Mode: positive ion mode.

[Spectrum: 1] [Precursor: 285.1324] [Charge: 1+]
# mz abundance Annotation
207.101 100 C12H15O3+ (C2H6O3 lost)
85.028 64 C4H5O2+
165.055 49 C9H9O3+
249.112 30 C14H17O4+ (2 H2O lost)
167.070 29 C9H11O3+
203.106 20 C13H15O2+ (CH6O4 lost)
211.060 20 C10H11O5+ (C4H10O lost)
267.122 19 C14H19O5+ (H2O lost)
149.096 16 C10H13O+
153.054 16 C8H9O3+
221.117 15 C13H17O3+ (CH2O2 + H2O lost)
189.091 15 C12H13O2+ (C2H8O4 lost)
227.128 11 C12H19O4+ (C2H2O2 lost)
231.101 10 C14H15O3+ (3 H2O lost)
223.133 10 C13H19O3+ (CH2O3 lost)
193.049 10
205.122 8 C13H17O2+ (CH4O4 lost)
101.023 8 C4H5O3+
Result: Ion formula C14H21O6+; adduct and structure open. Eluted at 193 s.

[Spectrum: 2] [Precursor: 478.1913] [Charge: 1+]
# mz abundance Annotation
267.122 100 C14H19O5+
207.102 79 C12H15O3+
249.112 64 C14H17O4+
285.133 31 C14H21O6+
211.060 22 C10H11O5+
149.096 17 C10H13O+
203.107 17 C13H15O2+
165.055 16 C9H9O3+
231.102 14 C14H15O3+
221.117 11 C13H17O3+
268.126 8
189.091 8 C12H13O2+
224.100 7
153.055 6 C8H9O3+
223.132 6 C13H19O3+
223.097 6 C12H15O4+
101.023 5 C4H5O3+
193.049 5 C10H9O4+
Result: Ion C20H32NO12+, likely [M+NH4]+ of C20H28O12; structure open. Eluted at 194 s.

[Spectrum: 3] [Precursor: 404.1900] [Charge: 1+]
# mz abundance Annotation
193.122 100 C12H17O2+
137.060 59 C8H9O2+
147.117 40 C11H15+
133.101 26 C10H13+
175.112 25 C12H15O+
211.133 20 C12H19O3+
210.185 16 C13H24NO+
91.054 15 C7H7+
228.196 15 C13H26NO2+
105.070 12 C8H9+
93.070 12 C7H9+
114.066 10
85.028 7 C4H5O2+
119.086 7 C9H11+
194.126 6
131.086 6 C10H11+
81.070 6 C6H9+
165.127 4 C11H17O+
Result: Ion C18H30NO9+, likely [M+NH4]+ of C18H26O9; structure open. Eluted at 194 s.

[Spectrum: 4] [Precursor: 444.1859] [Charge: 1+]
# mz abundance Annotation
233.117 100 C14H17O3+
137.060 60 C8H9O2+
251.127 37 C14H19O4+
141.018 15 C6H5O4+
215.107 14 C14H15O2+
207.101 13 C12H15O3+
189.091 10 C12H13O2+
234.120 7
85.028 7 C4H5O2+
97.065 5 C6H9O+
249.112 5 C14H17O4+
203.107 5 C13H15O2+
165.055 4 C9H9O3+
127.075 4
161.060 3
208.105 3
113.023 3
159.029 3
Result: Ion C20H30NO10+, likely [M+NH4]+ of C20H26O10; structure open. Likely class: Organooxygen compounds. Eluted at 194 s.
Ranked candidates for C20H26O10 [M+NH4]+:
delta-CEHC glucuronide, Cc1cc(OC2OC(C(=O)O)C(O)C(O)C2O)cc2c1OC(C)(CCC(=O)O)CC2 0.14
other 0.86

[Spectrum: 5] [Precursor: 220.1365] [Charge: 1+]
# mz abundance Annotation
125.096 100 C8H13O+ (C2H9NOS lost)
203.110 86 C10H19O2S+ (NH3 lost)
97.101 80 C7H13+
143.107 28 C8H15O2+ (C2H7NS lost)
83.086 24 C6H11+
61.011 23 C2H5S+
55.055 17 C4H7+
107.085 10 C8H11+
115.057 7 C6H11S+
69.034 6 C4H5O+
81.070 6 C6H9+
67.055 5 C5H7+
204.113 5
69.070 4
126.099 4
79.054 3
98.104 2
73.029 2
Result: Ion formula C10H22NO2S+; adduct and structure open. Likely class: Lactones. Eluted at 195 s.

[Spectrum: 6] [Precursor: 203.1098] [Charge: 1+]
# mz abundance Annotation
97.101 100 C7H13+
125.096 62 C8H13O+ (C2H6OS lost)
55.055 44 C4H7+
83.086 44 C6H11+
61.011 31 C2H5S+
107.085 16 C8H11+ (C2H8O2S lost)
81.070 12 C6H9+
67.055 11 C5H7+
143.107 11 C8H15O2+ (C2H4S lost)
69.070 9 C5H9+
69.034 8 C4H5O+
79.054 6 C6H7+
115.057 6 C6H11S+ (C4H8O2 lost)
73.029 5 C3H5O2+
98.104 4
55.018 4 C3H3O+
203.110 3 C10H19O2S+ (precursor)
83.049 3
Result: Ion formula C10H19O2S+; adduct and structure open. Eluted at 196 s.

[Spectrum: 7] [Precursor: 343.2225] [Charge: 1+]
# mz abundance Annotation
85.028 100 C4H5O2+
343.223 83 C17H31N2O5+ (precursor)
60.081 20 C3H10N+
144.102 10 C7H14NO2+
71.049 10
81.070 7
181.122 5
93.070 5
95.085 5
123.117 4
103.039 4
135.117 4
163.112 4
200.128 4 C10H18NO3+
112.039 4 C5H6NO2+
140.107 4
112.112 4
153.127 3
Result: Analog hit: CAR 8:1 | [M+H]+ | delta +57.0215 | +C2H3NO. That gives C17H30N2O5 ([M+H]+). The link is tentative. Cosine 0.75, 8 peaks. Eluted at 196 s.

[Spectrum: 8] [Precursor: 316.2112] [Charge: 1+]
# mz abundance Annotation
316.211 100 C16H30NO5+ (precursor)
85.028 44 C4H5O2+
85.101 29 C6H13+
256.190 19 C14H26NO3+ (C2H4O2 lost)
81.070 18 C6H9+
155.107 16 C9H15O2+
60.081 15 C3H10N+
130.050 14 C5H8NO3+
135.117 10 C10H15+
95.085 8 C7H11+
99.080 8 C6H11O+
173.117 8 C9H17O3+
144.102 7 C7H14NO2+
257.138 6 C13H21O5+ (C3H9N lost)
93.070 6 C7H9+
147.076 5
113.096 5 C7H13O+
170.063 5
Result: Fragments are those of a acylcarnitine. Mass fits CAR 9:1;O, C16H29NO5, as [M+H]+. Eluted at 196 s.

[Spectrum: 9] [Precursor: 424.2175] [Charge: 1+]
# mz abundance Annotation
149.132 100 C11H17+
195.138 28 C12H19O2+
213.148 23 C12H21O3+
177.127 17 C12H17O+
93.070 14 C7H9+
231.159 14 C12H23O4+
167.143 11 C11H19O+
107.085 10 C8H11+
81.070 9 C6H9+
99.080 9 C6H11O+
135.117 8 C10H15+
121.101 7 C9H13+
141.018 6 C6H5O4+
150.136 6
79.054 6 C6H7+
67.054 5 C5H7+
71.086 5 C5H11+
111.044 5 C6H7O2+
Result: Ion C18H34NO10+, likely [M+NH4]+ of C18H30O10; structure open. Eluted at 197 s.

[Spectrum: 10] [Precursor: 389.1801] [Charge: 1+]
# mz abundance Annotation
149.132 100 C11H17+
93.070 23 C7H9+
195.138 16 C12H19O2+
107.085 16 C8H11+
135.117 15 C10H15+
177.127 14 C12H17O+
99.080 14 C6H11O+
81.070 13 C6H9+
167.143 10 C11H19O+
79.054 10 C6H7+
121.101 10 C9H13+
71.086 10 C5H11+
67.055 9 C5H7+
213.148 9 C12H21O3+
95.085 6 C7H11+
85.028 6 C4H5O2+
150.136 5
159.117 5 C12H15+
Result: Ion formula C18H29O9+; adduct and structure open. Eluted at 199 s.

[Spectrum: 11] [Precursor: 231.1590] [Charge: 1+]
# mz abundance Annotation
149.132 100 C11H17+ (CH6O4 lost)
172.169 89
135.117 84 C10H15+ (C2H8O4 lost)
93.070 73 C7H9+
107.085 67 C8H11+
79.054 42 C6H7+
81.070 37 C6H9+
95.085 28 C7H11+
153.127 27 C10H17O+ (C2H6O3 lost)
67.055 27 C5H7+
69.070 26 C5H9+
121.101 24 C9H13+
99.080 24 C6H11O+
71.086 20 C5H11+
177.127 18 C12H17O+ (3 H2O lost)
195.138 17 C12H19O2+ (2 H2O lost)
133.101 15 C10H13+ (C2H10O4 lost)
113.096 14 C7H13O+
Result: Ion formula C12H23O4+; adduct and structure open. Likely class: Fatty Acyls. Eluted at 200 s.

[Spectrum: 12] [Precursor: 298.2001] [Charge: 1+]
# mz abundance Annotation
85.028 100 C4H5O2+
298.200 43 C16H28NO4+ (precursor)
109.101 28 C8H13+
239.127 19 C13H19O4+ (C3H9N lost)
157.049 10 C7H9O4+
60.081 10 C3H10N+
137.096 5 C9H13O+
155.107 3
144.102 2
86.032 2
Result: Level 3: CAR 9:2 | C16H27NO4 | [M+H]+. Eluted at 204 s.

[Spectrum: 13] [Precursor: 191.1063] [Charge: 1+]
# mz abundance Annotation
145.101 100 C11H13+ (CH2O2 lost)
191.106 50 C12H15O2+ (precursor)
173.096 37 C12H13O+ (H2O lost)
91.054 34 C7H7+
105.070 30 C8H9+ (C4H6O2 lost)
117.070 28 C9H9+ (C3H6O2 lost)
107.049 21 C7H7O+ (C5H8O lost)
79.054 18 C6H7+
131.085 17 C10H11+ (C2H4O2 lost)
149.060 15 C9H9O2+ (C3H6 lost)
135.044 13 C8H7O2+ (C4H8 lost)
163.112 12 C11H15O+ (CO lost)
119.085 11 C9H11+ (C3H4O2 lost)
95.049 9 C6H7O+ (C6H8O lost)
131.049 9 C9H7O+ (C3H8O lost)
155.085 9 C12H11+ (2 H2O lost)
67.054 8 C5H7+
123.044 8 C7H7O2+ (C5H8 lost)
Result: Ion formula C12H15O2+; adduct and structure open. Eluted at 204 s.

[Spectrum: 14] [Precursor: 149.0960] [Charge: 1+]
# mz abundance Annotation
149.096 100 C10H13O+ (precursor)
93.070 68 C7H9+ (C3H4O lost)
79.054 49 C6H7+ (C4H6O lost)
121.101 47 C9H13+ (CO lost)
107.085 36 C8H11+ (C2H2O lost)
86.060 35
131.085 35 C10H11+ (H2O lost)
105.070 27 C8H9+ (C2H4O lost)
126.055 21
91.054 18 C7H7+ (C3H6O lost)
108.044 16
67.055 15 C5H7+ (C5H6O lost)
105.033 10 C7H5O+ (C3H8 lost)
81.070 9 C6H9+ (C4H4O lost)
55.018 7 C3H3O+ (C7H10 lost)
121.065 7 C8H9O+ (C2H4 lost)
95.049 6 C6H7O+ (C4H6 lost)
119.086 6 C9H11+ (CH2O lost)
Result: Ion formula C10H13O+; adduct and structure open. Eluted at 204 s.
Ranked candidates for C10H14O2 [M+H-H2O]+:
4-cyclohexa-1,5-dien-1-ylbutanoic acid, O=C(O)CCCC1=CCCC=C1 0.04
other 0.96

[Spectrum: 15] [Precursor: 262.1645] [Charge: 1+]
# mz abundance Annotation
167.107 100 C10H15O2+ (C2H9NO3 lost)
185.117 83 C10H17O3+ (C2H7NO2 lost)
227.128 71 C12H19O4+ (H2O + NH3 lost)
121.101 58 C9H13+
209.117 37 C12H17O3+ (2 H2O + NH3 lost)
149.096 35 C10H13O+
191.106 31 C12H15O2+ (H9NO3 lost)
129.054 29
216.150 28
245.138 14
107.085 11 C8H11+
131.085 11 C10H11+
173.096 8
168.110 7
163.112 7 C11H15O+ (CH9NO4 lost)
145.101 7 C11H13+
160.087 6
228.131 6
Result: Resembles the [M+NH4]+ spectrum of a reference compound (CCCCCCC(C(=O)O)C(O)CC(=O)O, m/z 250.1649); the precursor differs by +C. Formula C12H20O5, [M+NH4]+. The formula is firmer than the structure. Eluted at 205 s.

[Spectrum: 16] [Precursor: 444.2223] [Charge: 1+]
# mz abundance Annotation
151.075 100 C9H11O2+
247.133 32 C15H19O3+
265.143 19 C15H21O4+
85.028 7 C4H5O2+
229.122 4
191.106 4
152.079 4
127.075 4
175.075 3
251.131 3
248.136 2
203.106 2
Result: Ion C21H34NO9+, likely [M+NH4]+ of C21H30O9; structure open. Eluted at 205 s.
Ranked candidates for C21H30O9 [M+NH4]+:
gamma-CEHC Glc, Cc1c(OC2OC(CO)C(O)C(O)C2O)cc2c(c1C)OC(C)(CCC(=O)O)CC2 0.37
other 0.63

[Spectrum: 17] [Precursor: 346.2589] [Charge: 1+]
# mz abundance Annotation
85.028 100 C4H5O2+
346.258 49 C18H36NO5+ (precursor)
227.128 21
273.167 20
191.107 18
269.174 18 C15H25O4+ (C3H11NO lost)
60.081 14 C3H10N+
167.143 13 C11H19O+
209.117 12
163.112 11 C11H15O+
274.171 9
200.070 8
149.133 7 C11H17+
81.070 6 C6H9+
130.050 6 C5H8NO3+
107.086 6 C8H11+
181.122 6 C11H17O2+
153.128 6 C10H17O+
Result: CAR 11:0;O, C18H35NO5, [M+H]+; acylcarnitine by its class-specific fragments. Eluted at 206 s.

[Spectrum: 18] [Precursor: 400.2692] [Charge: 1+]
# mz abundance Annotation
400.269 100 C21H38NO6+ (precursor)
85.028 58 C4H5O2+
225.146 22
60.081 21 C3H10N+
161.132 19 C12H17+
119.085 17 C9H11+
81.070 13 C6H9+
95.085 13 C7H11+
144.102 9 C7H14NO2+
105.070 9 C8H9+
133.101 8 C10H13+
83.086 8 C6H11+
123.080 8 C8H11O+
93.070 8 C7H9+
91.054 7 C7H7+
107.085 6 C8H11+
135.117 6 C10H15+
121.101 6 C9H13+
Result: [M+H]+ of CAR 14:2;O2, C21H37NO6 (rule-based lipid annotation). Eluted at 207 s.

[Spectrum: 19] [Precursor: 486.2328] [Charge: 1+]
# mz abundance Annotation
85.028 100 C4H5O2+
310.200 56 C17H28NO4+
486.233 17 C23H36NO10+ (precursor)
121.101 13 C9H13+
93.070 8 C7H9+
251.127 7 C14H19O4+
149.096 6 C10H13O+
311.204 6
79.054 4 C6H7+
60.081 4 C3H10N+
131.086 4
107.049 2
144.102 2
151.075 2
69.034 2
81.070 2
Result: Ion C23H36NO10+, likely [M+H]+ of C23H35NO10; structure open. Likely class: Fatty Acyls. Eluted at 208 s.

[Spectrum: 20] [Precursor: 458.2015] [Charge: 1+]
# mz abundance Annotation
151.075 100 C9H11O2+
247.132 33 C15H19O3+
265.143 22 C15H21O4+
141.018 7 C6H5O4+
152.079 4
175.075 4
229.122 4
127.075 3
248.136 3
85.028 2
Result: Ion C21H32NO10+, likely [M+NH4]+ of C21H28O10; structure open. Likely class: Organooxygen compounds. Eluted at 209 s.
Ranked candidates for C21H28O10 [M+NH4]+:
gamma-CEHC glucuronide, Cc1c(OC2OC(C(=O)O)C(O)C(O)C2O)cc2c(c1C)OC(C)(CCC(=O)O)CC2 0.45
other 0.55

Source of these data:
Species: Homo sapiens
Acquired on: Q Exactive
Preparation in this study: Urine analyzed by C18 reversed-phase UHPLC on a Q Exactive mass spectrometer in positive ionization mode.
Material: urine
Method: C18 RP-UHPLC positive mode, Q Exactive
Clinical group: healthy
Project: SEED Grants - - Urine
